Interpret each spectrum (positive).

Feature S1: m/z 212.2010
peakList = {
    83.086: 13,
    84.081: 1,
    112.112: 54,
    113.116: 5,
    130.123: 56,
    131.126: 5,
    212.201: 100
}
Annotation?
Likely formula C13H25NO ([M+H]+, ion C13H26NO+). Retention time: 2.7 min.
Peak assignments: 83.086: C6H11+; 112.112: C7H14N+; 130.123: C7H16NO+ (loss of C6H10); 212.201: precursor
Ranked candidates for C13H25NO [M+H]+: N-cyclohexyl-N-methylcyclohexanamine oxide, C[N+]([O-])(C1CCCCC1)C1CCCCC1 (in silico) (9%); 2-[cyclohexyl(methyl)amino]cyclohexan-1-ol, CN(C1CCCCC1)C1CCCCC1O (7%); something else (84%)

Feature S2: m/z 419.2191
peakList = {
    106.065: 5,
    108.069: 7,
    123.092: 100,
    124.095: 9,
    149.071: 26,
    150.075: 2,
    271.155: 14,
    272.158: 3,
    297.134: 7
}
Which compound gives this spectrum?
Ion formula C23H27N6O2+; adduct and structure open. Likely class: Benzene and substituted derivatives. May be an in-source fragment. Retention time: 2.7 min.
Peak assignments: 106.065: C7H8N+; 123.092: C7H11N2+; 271.155: C15H19N4O+; 297.134: C16H17N4O2+

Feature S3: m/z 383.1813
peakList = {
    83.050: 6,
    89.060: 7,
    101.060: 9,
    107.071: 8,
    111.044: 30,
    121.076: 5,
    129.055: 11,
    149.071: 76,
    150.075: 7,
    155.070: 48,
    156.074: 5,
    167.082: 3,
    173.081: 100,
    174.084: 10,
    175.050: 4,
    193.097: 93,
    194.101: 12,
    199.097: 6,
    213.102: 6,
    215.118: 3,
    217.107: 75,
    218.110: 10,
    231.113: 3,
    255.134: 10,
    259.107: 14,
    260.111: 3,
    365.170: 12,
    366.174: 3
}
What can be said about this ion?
Likely formula C18H26N2O7 ([M+H]+, ion C18H27N2O7+). Likely class: Benzene and substituted derivatives. Retention time: 2.7 min.
Peak assignments: 83.050: C5H7O+; 89.060: C4H9O2+; 101.060: C5H9O2+; 107.071: C4H11O3+; 111.044: C6H7O2+; 121.076: C7H9N2+; 129.055: C6H9O3+; 193.097: C10H13N2O2+; 199.097: C10H15O4+; 217.107: C10H17O5+; 255.134: C12H19N2O4+; 365.170: C18H25N2O6+ (loss of H2O)

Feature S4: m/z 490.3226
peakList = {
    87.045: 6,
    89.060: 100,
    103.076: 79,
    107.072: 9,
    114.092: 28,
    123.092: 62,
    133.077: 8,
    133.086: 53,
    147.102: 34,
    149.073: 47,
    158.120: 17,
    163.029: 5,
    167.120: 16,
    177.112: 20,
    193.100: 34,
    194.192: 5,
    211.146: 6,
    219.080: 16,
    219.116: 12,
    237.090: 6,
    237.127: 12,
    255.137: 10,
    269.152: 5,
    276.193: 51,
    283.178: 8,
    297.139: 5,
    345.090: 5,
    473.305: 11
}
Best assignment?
Ion formula C21H48NO11+; adduct and structure open. Likely class: Organooxygen compounds. Retention time: 2.7 min.
Peak assignments: 87.045: C4H7O2+; 89.060: C4H9O2+; 103.076: C5H11O2+; 107.072: C4H11O3+; 133.086: C6H13O3+; 147.102: C7H15O3+; 158.120: C8H16NO2+; 177.112: C8H17O4+; 193.100: C15H13+; 194.192: C13H24N+; 219.116: C17H15+; 237.127: C17H17O+; 255.137: C17H19O2+; 269.152: C18H21O2+; 283.178: C12H27O7+

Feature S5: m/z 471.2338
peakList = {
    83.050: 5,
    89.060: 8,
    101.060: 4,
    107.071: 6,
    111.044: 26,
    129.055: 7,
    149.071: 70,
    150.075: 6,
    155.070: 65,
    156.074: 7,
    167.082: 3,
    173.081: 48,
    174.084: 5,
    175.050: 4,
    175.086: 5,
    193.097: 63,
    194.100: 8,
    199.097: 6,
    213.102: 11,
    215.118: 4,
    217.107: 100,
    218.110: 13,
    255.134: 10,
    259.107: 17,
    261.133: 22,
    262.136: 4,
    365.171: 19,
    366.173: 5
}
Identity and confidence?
Likely formula C22H34N2O9 ([M+H]+, ion C22H35N2O9+). Retention time: 2.8 min.
Peak assignments: 83.050: C5H7O+; 89.060: C4H9O2+; 107.071: C4H11O3+; 111.044: C6H7O2+; 129.055: C6H9O3+; 175.050: C9H7N2O2+; 193.097: C10H13N2O2+; 199.097: C10H15O4+; 213.102: C13H13N2O+; 215.118: C13H15N2O+; 217.107: C10H17O5+; 255.134: C12H19N2O4+; 259.107: C14H15N2O3+; 261.133: C12H21O6+; 365.171: C18H25N2O6+

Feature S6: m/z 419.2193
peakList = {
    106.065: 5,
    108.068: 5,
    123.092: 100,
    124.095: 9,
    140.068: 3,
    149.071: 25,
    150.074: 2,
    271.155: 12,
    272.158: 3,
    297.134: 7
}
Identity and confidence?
Ion formula C23H27N6O2+; adduct and structure open. Likely class: Benzene and substituted derivatives. May be an in-source fragment. Retention time: 2.8 min.
Peak assignments: 106.065: C7H8N+; 123.092: C7H11N2+; 271.155: C15H19N4O+; 297.134: C16H17N4O2+

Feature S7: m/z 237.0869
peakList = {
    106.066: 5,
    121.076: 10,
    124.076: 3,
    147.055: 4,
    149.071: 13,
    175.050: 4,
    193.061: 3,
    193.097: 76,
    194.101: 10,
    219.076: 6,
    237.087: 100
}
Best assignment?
Ion formula C11H13N2O4+; adduct and structure open. Retention time: 2.9 min.
Peak assignments: 106.066: C7H8N+; 121.076: C7H9N2+; 124.076: C7H10NO+; 147.055: C8H7N2O+ (loss of C3H6O3); 175.050: C9H7N2O2+ (loss of C2H6O2); 193.061: C9H9N2O3+ (loss of C2H4O); 193.097: C10H13N2O2+ (loss of CO2); 219.076: C11H11N2O3+ (loss of H2O); 237.087: precursor

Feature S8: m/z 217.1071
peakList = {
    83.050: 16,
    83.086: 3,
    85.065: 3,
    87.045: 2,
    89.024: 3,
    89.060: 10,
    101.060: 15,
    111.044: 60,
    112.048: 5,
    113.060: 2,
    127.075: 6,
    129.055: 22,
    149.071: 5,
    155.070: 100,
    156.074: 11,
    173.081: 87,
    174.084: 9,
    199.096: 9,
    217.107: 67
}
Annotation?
Ion formula C10H17O5+; adduct and structure open. Retention time: 3.0 min.
Peak assignments: 83.050: C5H7O+; 89.060: C4H9O2+; 101.060: C5H9O2+; 111.044: C6H7O2+; 127.075: C7H11O2+ (loss of C3H6O3); 129.055: C6H9O3+ (loss of C4H8O2); 199.096: C10H15O4+ (loss of H2O); 217.107: precursor

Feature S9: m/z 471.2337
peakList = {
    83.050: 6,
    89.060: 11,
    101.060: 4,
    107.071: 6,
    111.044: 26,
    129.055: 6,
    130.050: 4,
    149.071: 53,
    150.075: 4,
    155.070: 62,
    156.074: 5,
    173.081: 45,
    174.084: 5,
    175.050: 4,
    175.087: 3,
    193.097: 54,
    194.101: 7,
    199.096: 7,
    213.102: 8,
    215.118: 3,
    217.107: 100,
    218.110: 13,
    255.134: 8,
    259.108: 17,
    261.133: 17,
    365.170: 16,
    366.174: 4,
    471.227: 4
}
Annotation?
Likely formula C22H34N2O9 ([M+H]+, ion C22H35N2O9+). Retention time: 3.0 min.
Peak assignments: 83.050: C5H7O+; 89.060: C4H9O2+; 101.060: C5H9O2+; 107.071: C4H11O3+; 111.044: C6H7O2+; 129.055: C6H9O3+; 175.050: C9H7N2O2+; 193.097: C10H13N2O2+; 199.096: C10H15O4+; 213.102: C13H13N2O+; 217.107: C10H17O5+; 255.134: C12H19N2O4+; 259.108: C14H15N2O3+; 261.133: C12H21O6+; 365.170: C18H25N2O6+

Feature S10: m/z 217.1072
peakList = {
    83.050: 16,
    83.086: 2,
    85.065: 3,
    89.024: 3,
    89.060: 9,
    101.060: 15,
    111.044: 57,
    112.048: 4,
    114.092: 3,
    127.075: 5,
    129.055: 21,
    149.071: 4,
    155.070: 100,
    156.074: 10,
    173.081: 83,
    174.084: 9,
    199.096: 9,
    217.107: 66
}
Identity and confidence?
Ion formula C10H17O5+; adduct and structure open. Retention time: 3.1 min.
Peak assignments: 83.050: C5H7O+; 89.060: C4H9O2+; 101.060: C5H9O2+; 111.044: C6H7O2+; 127.075: C7H11O2+ (loss of C3H6O3); 129.055: C6H9O3+ (loss of C4H8O2); 199.096: C10H15O4+ (loss of H2O); 217.107: precursor

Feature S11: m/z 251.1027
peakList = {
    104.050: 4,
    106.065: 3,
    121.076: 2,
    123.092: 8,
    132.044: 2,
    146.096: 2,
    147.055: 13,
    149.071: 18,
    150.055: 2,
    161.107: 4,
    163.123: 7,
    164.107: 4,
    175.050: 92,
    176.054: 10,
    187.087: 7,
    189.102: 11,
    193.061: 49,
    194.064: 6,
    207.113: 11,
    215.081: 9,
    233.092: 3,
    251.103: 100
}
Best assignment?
Likely formula C12H14N2O4 ([M+H]+, ion C12H15N2O4+). Retention time: 3.1 min.
Peak assignments: 104.050: C7H6N+; 123.092: C7H11N2+; 147.055: C8H7N2O+; 161.107: C10H13N2+ (loss of C2H2O4); 163.123: C10H15N2+ (loss of C2O4); 164.107: C10H14NO+ (loss of C2HNO3); 175.050: C9H7N2O2+ (loss of C3H8O2); 187.087: C11H11N2O+ (loss of CH2O2 + H2O); 189.102: C11H13N2O+ (loss of CH2O3); 193.061: C9H9N2O3+ (loss of C3H6O); 207.113: C11H15N2O2+ (loss of CO2); 215.081: C12H11N2O2+ (loss of 2 H2O); 251.103: precursor

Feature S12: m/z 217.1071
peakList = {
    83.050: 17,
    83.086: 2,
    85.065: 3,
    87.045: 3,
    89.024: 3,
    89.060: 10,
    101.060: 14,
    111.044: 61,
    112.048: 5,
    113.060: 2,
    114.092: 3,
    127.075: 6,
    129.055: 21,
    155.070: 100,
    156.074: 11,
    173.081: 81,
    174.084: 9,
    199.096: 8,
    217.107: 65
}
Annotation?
Ion formula C10H17O5+; adduct and structure open. May be an in-source fragment. Retention time: 3.2 min.
Peak assignments: 83.050: C5H7O+; 89.060: C4H9O2+; 101.060: C5H9O2+; 111.044: C6H7O2+; 127.075: C7H11O2+ (loss of C3H6O3); 129.055: C6H9O3+ (loss of C4H8O2); 199.096: C10H15O4+ (loss of H2O); 217.107: precursor

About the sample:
Organism or sample type: Homo sapiens
Instrument: Q Exactive
Study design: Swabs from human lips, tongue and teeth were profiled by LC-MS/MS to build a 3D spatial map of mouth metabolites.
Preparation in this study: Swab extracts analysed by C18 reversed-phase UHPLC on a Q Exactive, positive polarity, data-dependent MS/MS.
Material: mouth swab
Method: C18 RP-UHPLC, Q Exactive, positive mode
Dataset: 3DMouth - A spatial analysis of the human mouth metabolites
